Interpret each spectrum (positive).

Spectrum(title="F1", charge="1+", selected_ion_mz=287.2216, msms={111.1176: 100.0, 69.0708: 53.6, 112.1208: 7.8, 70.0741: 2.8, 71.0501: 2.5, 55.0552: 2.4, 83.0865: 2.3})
C16H30O4, seen as [M+H]+; assigned to 2,2,4-Trimethyl-1,3-pentadienol diisobutyrate, CC(C)C(=O)OCC(C)(C)C(OC(=O)C(C)C)C(C)C. Estimated probability 0.93. tR 34.9 min. CE 30.
Assigned peaks: m/z 111.1176 C8H15+; m/z 69.0708 C5H9+
Structure candidates for C16H30O4 [M+H]+, most likely first: 2,2,4-Trimethyl-1,3-pentadienol diisobutyrate, CC(C)C(=O)OCC(C)(C)C(OC(=O)C(C)C)C(C)C 0.93; other 0.07

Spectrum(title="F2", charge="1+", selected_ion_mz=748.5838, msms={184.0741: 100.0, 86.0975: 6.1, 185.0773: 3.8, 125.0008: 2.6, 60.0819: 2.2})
Lipid: PC 33:0 (C41H82NO8P, [M+H]+). Only the total of carbons and double bonds is known. tR 35.0 min. CE 30.
Assigned peaks: m/z 184.0741 C5H15NO4P+; m/z 86.0975 C5H12N+

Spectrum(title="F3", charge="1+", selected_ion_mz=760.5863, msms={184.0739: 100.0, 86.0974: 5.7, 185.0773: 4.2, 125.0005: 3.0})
phosphatidylcholine; PC 34:1; C42H82NO8P; [M+H]+. tR 34.9 min. CE 30.
Assigned peaks: m/z 184.0739 C5H15NO4P+; m/z 86.0974 C5H12N+

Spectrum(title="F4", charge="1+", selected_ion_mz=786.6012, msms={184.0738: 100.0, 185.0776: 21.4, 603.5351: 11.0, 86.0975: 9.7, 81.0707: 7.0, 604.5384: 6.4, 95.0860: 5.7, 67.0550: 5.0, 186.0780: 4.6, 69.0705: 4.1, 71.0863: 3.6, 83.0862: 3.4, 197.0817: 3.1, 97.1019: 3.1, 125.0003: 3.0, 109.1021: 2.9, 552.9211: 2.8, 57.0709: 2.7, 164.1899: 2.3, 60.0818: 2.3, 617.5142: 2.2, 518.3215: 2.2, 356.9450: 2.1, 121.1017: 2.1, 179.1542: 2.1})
phosphatidylcholine; PC 36:2; C44H84NO8P; [M+H]+. tR 34.8 min. CE 30.
Assigned peaks: m/z 603.5351 C39H71O4+; m/z 184.0738 C5H15NO4P+; m/z 95.0860 C7H11+; m/z 86.0975 C5H12N+; m/z 81.0707 C6H9+; m/z 69.0705 C5H9+; m/z 67.0550 C5H7+

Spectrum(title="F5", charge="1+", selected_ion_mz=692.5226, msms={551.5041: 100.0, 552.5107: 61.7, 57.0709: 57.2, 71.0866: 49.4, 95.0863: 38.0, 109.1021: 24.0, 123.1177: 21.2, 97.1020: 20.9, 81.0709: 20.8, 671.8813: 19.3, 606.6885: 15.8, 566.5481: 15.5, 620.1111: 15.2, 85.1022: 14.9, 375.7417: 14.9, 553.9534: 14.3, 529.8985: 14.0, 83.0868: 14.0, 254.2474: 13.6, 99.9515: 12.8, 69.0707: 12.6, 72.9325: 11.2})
No confident match or formula. tR 34.9 min. CE 30.

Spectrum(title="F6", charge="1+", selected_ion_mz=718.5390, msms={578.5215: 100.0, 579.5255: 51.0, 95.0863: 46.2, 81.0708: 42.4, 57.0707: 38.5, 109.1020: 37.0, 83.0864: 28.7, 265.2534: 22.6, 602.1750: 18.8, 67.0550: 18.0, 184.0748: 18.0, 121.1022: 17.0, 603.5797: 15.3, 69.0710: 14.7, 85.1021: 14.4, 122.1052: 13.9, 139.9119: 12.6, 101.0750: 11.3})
Likely formula C39H76NO8P ([M+H]+, ion C39H77NO8P+). Estimated probability 0.95. tR 34.9 min. CE 30.
Assigned peaks: m/z 265.2534 C18H33O+; m/z 184.0748 C5H15NO4P+; m/z 121.1022 C9H13+; m/z 109.1020 C8H13+; m/z 95.0863 C7H11+; m/z 85.1021 C6H13+; m/z 83.0864 C6H11+; m/z 81.0708 C6H9+; m/z 69.0710 C5H9+; m/z 67.0550 C5H7+; m/z 57.0707 C4H9+

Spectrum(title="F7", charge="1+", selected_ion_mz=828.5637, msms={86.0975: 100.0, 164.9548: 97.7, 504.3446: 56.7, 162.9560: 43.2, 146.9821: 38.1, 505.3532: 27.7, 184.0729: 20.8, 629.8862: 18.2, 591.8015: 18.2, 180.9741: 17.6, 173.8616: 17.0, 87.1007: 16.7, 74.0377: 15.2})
Unassigned. tR 34.9 min. CE 30.

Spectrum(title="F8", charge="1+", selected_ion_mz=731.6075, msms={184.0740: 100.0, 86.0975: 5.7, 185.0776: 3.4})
Fragments are those of a sphingomyelin. Mass fits SM 36:1;O2, C41H83N2O6P, as [M+H]+. tR 35.0 min. CE 30.
Assigned peaks: m/z 184.0740 C5H15NO4P+; m/z 86.0975 C5H12N+

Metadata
Source given for the study: Reticulitermes speratus
Instrument: Q Exactive
This injection: tissue: Worker midgut content; organism: Reticulitermes speratus; isolate: WMC_MT548
